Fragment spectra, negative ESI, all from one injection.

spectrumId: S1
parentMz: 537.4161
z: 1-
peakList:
  - [68.9954, 3]
  - [83.0498, 2, "C5H7O-"]
  - [99.0448, 3, "C5H7O2-"]
  - [112.9851, 3]
  - [115.0394, 5, "C5H7O3-"]
  - [116.9279, 3]
  - [125.0967, 3, "C8H13O-"]
  - [127.1124, 3, "C8H15O-"]
  - [139.1121, 2, "C9H15O-"]
  - [141.1276, 5, "C9H17O-"]
  - [155.1074, 2, "C9H15O2-"]
  - [171.1019, 7, "C9H15O3-"]
  - [177.1641, 4, "C13H21-"]
  - [201.1124, 36, "C10H17O4-"]
  - [223.1693, 8, "C14H23O2-"]
  - [269.0011, 2]
  - [277.2160, 4, "C18H29O2-"]
  - [279.2322, 2, "C18H31O2-"]
  - [286.9929, 3]
  - [289.0087, 4]
  - [295.2263, 3, "C18H31O3-"]
  - [297.2430, 6]
  - [302.9862, 3]
  - [313.2375, 38, "C18H33O4-"]
  - [315.2532, 35, "C18H35O4-"]
  - [333.2790, 13, "C22H37O2-"]
  - [352.9821, 10]
  - [372.9885, 7]
  - [392.9953, 3]
  - [405.3723, 3, "C27H49O2- (C5H8O4 lost)"]
  - [475.4146, 9, "C31H55O3- (CH2O3 lost)"]
  - [493.4258, 4]
  - [501.3937, 4, "C32H53O4- (2 H2O lost)"]
  - [519.4042, 15, "C32H55O5- (H2O lost)"]
  - [519.4781, 4]
  - [537.4151, 100, "C32H57O6- (precursor)"]
Annotation: Ion C32H57O6-, likely [M-H]- of C32H58O6; structure open. Estimated probability 0.72. Eluted at 662 s. Energy setting: 35.

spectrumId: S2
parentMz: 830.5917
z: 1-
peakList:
  - [78.9588, 4, "O3P-"]
  - [168.0428, 5, "C4H11NO4P-"]
  - [279.2322, 100, "C18H31O2-"]
  - [281.2479, 23, "C18H33O2-"]
  - [283.2635, 40, "C18H35O2-"]
  - [770.5690, 15]
Annotation: PC 36:2, C44H84NO8P, [M+HCOO]-; phosphatidylcholine by its class-specific fragments. Eluted at 667 s. Energy setting: 35.

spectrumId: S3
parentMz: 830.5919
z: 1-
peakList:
  - [78.9586, 4]
  - [168.0425, 6, "C4H11NO4P-"]
  - [279.2321, 100, "C18H31O2-"]
  - [281.2478, 24, "C18H33O2-"]
  - [283.2634, 38, "C18H35O2-"]
  - [770.5712, 13]
Annotation: Ion C45H85NO10P-, likely [M+HCOO]- of C44H84NO8P; structure open. Likely class: Glycerophospholipids. Estimated probability 1.00. Eluted at 671 s. Energy setting: 35.

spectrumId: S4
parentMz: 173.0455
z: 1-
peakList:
  - [41.0028, 30, "C2HO- (C5H8O4 lost)"]
  - [43.0185, 19, "C2H3O- (C5H6O4 lost)"]
  - [57.0341, 89, "C3H5O- (C4H4O4 lost)"]
  - [59.0134, 7, "C2H3O2- (C5H6O3 lost)"]
  - [67.0549, 3, "C5H7- (C2H2O5 lost)"]
  - [68.9953, 3]
  - [69.0341, 5, "C4H5O- (C3H4O4 lost)"]
  - [71.0133, 8, "C3H3O2- (C4H6O3 lost)"]
  - [76.9695, 3]
  - [83.0497, 49, "C5H7O- (C2H2O4 lost)"]
  - [85.0290, 45, "C4H5O2- (C3H4O3 lost)"]
  - [85.0654, 10]
  - [87.0082, 100, "C3H3O3- (C4H6O2 lost)"]
  - [93.0340, 3]
  - [104.9952, 8]
  - [111.0445, 51, "C6H7O2- (CH2O3 lost)"]
  - [111.0809, 8]
  - [127.0393, 4]
  - [129.0550, 28, "C6H9O3- (CO2 lost)"]
  - [129.0915, 4]
  - [154.9466, 6]
  - [155.0343, 14, "C7H7O4- (H2O lost)"]
  - [173.0447, 17, "C7H9O5- (precursor)"]
Annotation: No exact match. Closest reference: Citramalic acid, CC(O)(CC(=O)O)C(=O)O ([M-H]- 147.0299), shifted by +26.0157 (+C2H2). So [M-H]- of C7H10O5. Probably C2H2 more (two carbons and a double bond); the site is not known. The formula is firmer than the structure. Eluted at 666 s. Energy setting: 35.

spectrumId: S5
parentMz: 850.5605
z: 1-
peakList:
  - [78.9587, 12, "O3P-"]
  - [116.9284, 4]
  - [147.0632, 3]
  - [168.0426, 14, "C4H11NO4P-"]
  - [224.0691, 6, "C7H15NO5P-"]
  - [229.1956, 5, "C17H25-"]
  - [255.2323, 100, "C16H31O2-"]
  - [279.2321, 46, "C18H31O2-"]
  - [283.2424, 28, "C21H31-"]
  - [301.2166, 4, "C20H29O2-"]
  - [303.2326, 47]
  - [327.2325, 71]
  - [480.3091, 9, "C30H42NO4-"]
  - [790.5394, 42]
Annotation: Lipid: PC 38:6 (C46H80NO8P, [M+HCOO]-). Eluted at 660 s. Energy setting: 35.

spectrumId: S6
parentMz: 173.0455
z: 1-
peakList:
  - [41.0028, 31, "C2HO- (C5H8O4 lost)"]
  - [43.0185, 19, "C2H3O- (C5H6O4 lost)"]
  - [57.0341, 88, "C3H5O- (C4H4O4 lost)"]
  - [59.0134, 9, "C2H3O2- (C5H6O3 lost)"]
  - [66.9985, 6]
  - [68.9953, 12]
  - [69.0143, 3]
  - [69.0341, 5, "C4H5O- (C3H4O4 lost)"]
  - [71.0134, 8, "C3H3O2- (C4H6O3 lost)"]
  - [82.9934, 3]
  - [83.0497, 48, "C5H7O- (C2H2O4 lost)"]
  - [85.0290, 48, "C4H5O2- (C3H4O3 lost)"]
  - [85.0653, 6]
  - [87.0082, 100, "C3H3O3- (C4H6O2 lost)"]
  - [93.0342, 3]
  - [104.9952, 24]
  - [111.0445, 50, "C6H7O2- (CH2O3 lost)"]
  - [111.0809, 11]
  - [127.0395, 5]
  - [129.0550, 24, "C6H9O3- (CO2 lost)"]
  - [129.0915, 8]
  - [132.9900, 9]
  - [145.0505, 4]
  - [152.9959, 6]
  - [154.9466, 8]
  - [155.0342, 14, "C7H7O4- (H2O lost)"]
  - [173.0447, 21, "C7H9O5- (precursor)"]
Annotation: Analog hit: Citramalic acid | CC(O)(CC(=O)O)C(=O)O | [M-H]- | delta +26.0157 | +C2H2. That gives C7H10O5 ([M-H]-). Treat the relationship as a lead only. Eluted at 670 s. Energy setting: 35.

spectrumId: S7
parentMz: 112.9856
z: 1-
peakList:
  - [44.9977, 63]
  - [68.9953, 100, "CF3- (CO2 lost)"]
Annotation: Composition C2F3O2-; not identified further. Likely class: Carboxylic acids and derivatives. May be an in-source fragment. Estimated probability 0.98. Eluted at 662 s. Energy setting: 35.

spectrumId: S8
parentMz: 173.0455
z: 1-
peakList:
  - [41.0028, 33, "C2HO- (C5H8O4 lost)"]
  - [43.0185, 21, "C2H3O- (C5H6O4 lost)"]
  - [57.0341, 94, "C3H5O- (C4H4O4 lost)"]
  - [59.0134, 7, "C2H3O2- (C5H6O3 lost)"]
  - [66.9985, 5]
  - [67.0550, 4, "C5H7- (C2H2O5 lost)"]
  - [68.9953, 7]
  - [69.0341, 5, "C4H5O- (C3H4O4 lost)"]
  - [71.0134, 6, "C3H3O2- (C4H6O3 lost)"]
  - [76.9696, 3]
  - [83.0498, 48, "C5H7O- (C2H2O4 lost)"]
  - [85.0290, 47, "C4H5O2- (C3H4O3 lost)"]
  - [85.0654, 10, "C5H9O- (C2O4 lost)"]
  - [87.0083, 100, "C3H3O3- (C4H6O2 lost)"]
  - [102.9995, 4]
  - [104.9953, 15]
  - [111.0446, 42, "C6H7O2- (CH2O3 lost)"]
  - [111.0810, 9]
  - [127.0394, 5, "C6H7O3- (CH2O2 lost)"]
  - [129.0551, 26, "C6H9O3- (CO2 lost)"]
  - [129.0915, 4]
  - [132.9900, 6]
  - [145.0501, 3]
  - [154.9466, 6]
  - [155.0343, 15, "C7H7O4- (H2O lost)"]
  - [173.0448, 20, "C7H9O5- (precursor)"]
Annotation: Composition C7H9O5-; not identified further. Estimated probability 1.00. Eluted at 659 s. Energy setting: 35.

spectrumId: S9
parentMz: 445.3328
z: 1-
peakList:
  - [57.0341, 5, "C3H5O-"]
  - [59.0134, 11, "C2H3O2-"]
  - [71.0134, 4, "C3H3O2-"]
  - [75.0083, 15, "C2H3O3-"]
  - [81.0341, 2, "C5H5O-"]
  - [83.0498, 8, "C5H7O-"]
  - [85.0290, 13, "C4H5O2-"]
  - [87.0082, 4, "C3H3O3-"]
  - [95.0134, 2, "C5H3O2-"]
  - [97.0653, 5, "C6H9O-"]
  - [109.0652, 2, "C7H9O-"]
  - [112.9853, 2]
  - [113.0238, 7, "C5H5O3-"]
  - [113.0603, 2, "C6H9O2-"]
  - [143.0706, 3, "C7H11O3-"]
  - [205.1587, 7, "C14H21O-"]
  - [214.9922, 2]
  - [217.0071, 2]
  - [221.1537, 2, "C14H21O2-"]
  - [222.1615, 3, "C14H22O2-•"]
  - [223.1693, 7, "C14H23O2-"]
  - [233.0023, 2]
  - [237.0139, 2]
  - [240.9901, 2]
  - [251.2009, 2, "C16H27O2- (C12H18O2 lost)"]
  - [252.9885, 4]
  - [272.9945, 2]
  - [280.9832, 3]
  - [281.0025, 2]
  - [300.9896, 4]
  - [320.9948, 2]
  - [383.3306, 8, "C27H43O- (CH2O3 lost)"]
  - [401.3412, 30, "C27H45O2- (CO2 lost)"]
  - [402.3442, 2]
  - [427.3207, 8, "C28H43O3- (H2O lost)"]
  - [445.3308, 100, "C28H45O4- (precursor)"]
Annotation: Ion C28H45O4-, likely [M-H]- of C28H46O4; structure open. Estimated probability 0.85. Eluted at 665 s. Energy setting: 35.

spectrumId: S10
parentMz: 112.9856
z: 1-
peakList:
  - [44.9977, 51]
  - [68.9953, 100, "CF3- (CO2 lost)"]
Annotation: Composition C2F3O2-; not identified further. Likely class: Carboxylic acids and derivatives. May be an in-source fragment. Estimated probability 0.98. Eluted at 670 s. Energy setting: 35.

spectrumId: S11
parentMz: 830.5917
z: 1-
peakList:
  - [78.9588, 5, "O3P-"]
  - [168.0427, 6, "C4H11NO4P-"]
  - [224.0687, 3]
  - [279.2321, 100, "C18H31O2-"]
  - [281.2477, 25, "C18H33O2-"]
  - [283.2634, 43, "C18H35O2-"]
  - [770.5688, 13, "C43H81NO8P- (C2H4O2 lost)"]
Annotation: Fragments are those of a phosphatidylcholine. Mass fits PC 36:2, C44H84NO8P, as [M+HCOO]-. Sum composition; the individual chains are not resolved. Eluted at 663 s. Energy setting: 35.

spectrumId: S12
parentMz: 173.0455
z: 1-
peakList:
  - [41.0028, 31, "C2HO- (C5H8O4 lost)"]
  - [43.0185, 19, "C2H3O- (C5H6O4 lost)"]
  - [57.0341, 94, "C3H5O- (C4H4O4 lost)"]
  - [59.0134, 8, "C2H3O2- (C5H6O3 lost)"]
  - [66.9987, 3]
  - [67.0549, 4, "C5H7- (C2H2O5 lost)"]
  - [68.9953, 6]
  - [69.0342, 5, "C4H5O- (C3H4O4 lost)"]
  - [71.0134, 7, "C3H3O2- (C4H6O3 lost)"]
  - [76.9696, 3]
  - [83.0497, 45, "C5H7O- (C2H2O4 lost)"]
  - [85.0290, 45, "C4H5O2- (C3H4O3 lost)"]
  - [85.0654, 7]
  - [87.0082, 100, "C3H3O3- (C4H6O2 lost)"]
  - [93.0341, 4]
  - [104.9952, 14]
  - [111.0446, 47, "C6H7O2- (CH2O3 lost)"]
  - [111.0809, 6]
  - [127.0394, 4]
  - [129.0551, 27, "C6H9O3- (CO2 lost)"]
  - [129.0915, 5]
  - [132.9900, 5]
  - [152.9962, 3]
  - [154.9467, 4]
  - [155.0343, 14, "C7H7O4- (H2O lost)"]
  - [173.0446, 19, "C7H9O5- (precursor)"]
Annotation: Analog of Citramalic acid (CC(O)(CC(=O)O)C(=O)O); mass difference +26.0157, +C2H2. That gives C7H10O5 ([M-H]-). Reads as C2H2 more (two carbons and a double bond). The formula is firmer than the structure. Eluted at 663 s. Energy setting: 35.

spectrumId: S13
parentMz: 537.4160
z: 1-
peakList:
  - [83.0497, 3, "C5H7O-"]
  - [97.0655, 1, "C6H9O-"]
  - [99.0446, 1, "C5H7O2-"]
  - [115.0394, 8, "C5H7O3-"]
  - [127.1124, 1, "C8H15O-"]
  - [139.1123, 1, "C9H15O-"]
  - [141.1278, 5, "C9H17O-"]
  - [145.0499, 2, "C6H9O4-"]
  - [171.1016, 2, "C9H15O3-"]
  - [177.1639, 2, "C13H21-"]
  - [181.1225, 1, "C11H17O2-"]
  - [201.1122, 4, "C10H17O4-"]
  - [237.1484, 2, "C14H21O3-"]
  - [265.2162, 2, "C17H29O2-"]
  - [279.2316, 4, "C18H31O2-"]
  - [281.2472, 3, "C18H33O2-"]
  - [297.2423, 2, "C18H33O3-"]
  - [313.2372, 4, "C18H33O4-"]
  - [315.2529, 14, "C18H35O4-"]
  - [315.2694, 5]
  - [333.2787, 24, "C22H37O2-"]
  - [341.2468, 1]
  - [352.9822, 3]
  - [359.2572, 2]
  - [372.9881, 2]
  - [377.2689, 1, "C23H37O4- (C9H20O2 lost)"]
  - [391.3559, 2, "C26H47O2- (C6H10O4 lost)"]
  - [405.3722, 1, "C27H49O2- (C5H8O4 lost)"]
  - [421.3688, 2]
  - [457.4035, 2, "C31H53O2- (CH4O4 lost)"]
  - [475.4140, 13, "C31H55O3- (CH2O3 lost)"]
  - [476.4184, 1]
  - [493.4249, 3, "C31H57O4- (CO2 lost)"]
  - [501.3931, 4, "C32H53O4- (2 H2O lost)"]
  - [519.4041, 17, "C32H55O5- (H2O lost)"]
  - [537.4142, 100, "C32H57O6- (precursor)"]
Annotation: Ion C32H57O6-, likely [M-H]- of C32H58O6; structure open. Likely class: Fatty Acyls. Estimated probability 0.93. Eluted at 665 s. Energy setting: 35.

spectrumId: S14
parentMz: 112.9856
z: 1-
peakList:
  - [44.9977, 58]
  - [68.9953, 100, "CF3- (CO2 lost)"]
Annotation: Composition C2F3O2-; not identified further. Likely class: Carboxylic acids and derivatives. May be an in-source fragment. Estimated probability 0.98. Eluted at 666 s. Energy setting: 35.

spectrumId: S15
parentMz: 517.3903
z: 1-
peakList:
  - [59.0134, 10, "C2H3O2-"]
  - [71.0133, 5, "C3H3O2-"]
  - [87.0083, 3, "C3H3O3-"]
  - [94.9943, 3]
  - [97.0652, 3, "C6H9O-"]
  - [112.9851, 3]
  - [113.0966, 4, "C7H13O-"]
  - [115.0394, 12, "C5H7O3-"]
  - [128.9963, 2]
  - [143.0705, 3, "C7H11O3-"]
  - [146.9867, 4]
  - [163.0757, 2, "C10H11O2-"]
  - [170.9866, 3]
  - [195.1019, 6, "C11H15O3-"]
  - [216.9891, 2]
  - [223.1332, 6, "C13H19O3-"]
  - [232.9843, 2]
  - [248.9957, 2]
  - [252.9898, 3]
  - [264.9892, 3]
  - [267.0034, 3]
  - [279.2318, 8, "C18H31O2-"]
  - [284.9964, 2]
  - [295.2269, 3, "C18H31O3-"]
  - [312.9903, 3]
  - [324.9890, 2]
  - [352.9826, 3]
  - [387.2892, 5, "C25H39O3- (C7H14O2 lost)"]
  - [401.3055, 3]
  - [437.3773, 6, "C31H49O- (CH4O4 lost)"]
  - [455.3889, 7]
  - [457.3687, 3]
  - [473.3989, 4, "C31H53O3- (CO2 lost)"]
  - [481.3678, 6]
  - [499.3781, 15, "C32H51O4- (H2O lost)"]
  - [517.3885, 100, "C32H53O5- (precursor)"]
Annotation: Tentative composition C32H53O5-. Estimated probability 0.78. Eluted at 664 s. Energy setting: 35.

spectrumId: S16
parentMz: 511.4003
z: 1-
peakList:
  - [96.9596, 56]
  - [98.9554, 3]
  - [141.1279, 7, "C9H17O-"]
  - [195.1384, 7, "C12H19O2-"]
  - [251.2008, 5, "C16H27O2-"]
  - [258.9984, 3]
  - [259.1905, 5, "C14H27O4-"]
  - [279.2321, 4]
  - [286.9934, 3]
  - [290.9857, 4]
  - [297.2430, 11, "C18H33O3-"]
  - [300.9900, 3]
  - [306.9995, 6]
  - [313.2378, 4, "C18H33O4- (C12H22O2 lost)"]
  - [315.2534, 100, "C18H35O4- (C12H20O2 lost)"]
  - [316.2572, 3]
  - [318.9803, 3]
  - [347.0124, 3]
  - [511.3993, 21, "C30H55O6- (precursor)"]
Annotation: Ion C30H55O6-, likely [M-H]- of C30H56O6; structure open. Estimated probability 0.96. Eluted at 660 s. Energy setting: 35.

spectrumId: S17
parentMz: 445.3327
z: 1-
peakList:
  - [59.0134, 6, "C2H3O2-"]
  - [68.9953, 2]
  - [71.0134, 2, "C3H3O2-"]
  - [81.0341, 2, "C5H5O-"]
  - [83.0498, 7, "C5H7O-"]
  - [87.0082, 3, "C3H3O3-"]
  - [94.9943, 2]
  - [97.0654, 4, "C6H9O-"]
  - [109.0653, 2, "C7H9O-"]
  - [112.9850, 2]
  - [143.0707, 2, "C7H11O3-"]
  - [205.1588, 6, "C14H21O-"]
  - [214.9919, 2]
  - [217.0073, 2]
  - [222.1615, 4, "C14H22O2-•"]
  - [223.1694, 8, "C14H23O2-"]
  - [228.9887, 2]
  - [233.0024, 2]
  - [237.0137, 2]
  - [250.9923, 2]
  - [252.9885, 5]
  - [253.0080, 2]
  - [256.9831, 2]
  - [260.9964, 2]
  - [261.0135, 2]
  - [272.9948, 3]
  - [280.9829, 3]
  - [281.0028, 2]
  - [281.0196, 2]
  - [300.9897, 5]
  - [320.9960, 2]
  - [383.3305, 6, "C27H43O- (CH2O3 lost)"]
  - [401.3413, 18, "C27H45O2- (CO2 lost)"]
  - [402.3435, 2]
  - [427.3206, 6, "C28H43O3- (H2O lost)"]
  - [445.3311, 100, "C28H45O4- (precursor)"]
Annotation: Ion C28H45O4-, likely [M-H]- of C28H46O4; structure open. Estimated probability 0.94. Eluted at 671 s. Energy setting: 35.

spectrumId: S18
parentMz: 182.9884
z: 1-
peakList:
  - [68.9953, 100, "CF3- (C2HF3O2 lost)"]
  - [112.9849, 26, "C2F3O2- (CHF3 lost)"]
  - [116.9951, 7]
Annotation: Composition C3HF6O2-; not identified further. Likely class: Organooxygen compounds. Estimated probability 0.92. Eluted at 669 s. Energy setting: 35.

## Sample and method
Source: Homo sapiens
MS platform: Thermo Orbitrap Fusion Lumos Tribrid
Study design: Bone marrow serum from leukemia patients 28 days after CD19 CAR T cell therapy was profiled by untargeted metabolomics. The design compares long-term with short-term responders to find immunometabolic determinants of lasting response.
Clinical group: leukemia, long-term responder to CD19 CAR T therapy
Treatment: CD19 CAR T cell therapy
Time: day 28 after CAR T infusion
Method: reversed-phase negative
Material: bone marrow serum
Data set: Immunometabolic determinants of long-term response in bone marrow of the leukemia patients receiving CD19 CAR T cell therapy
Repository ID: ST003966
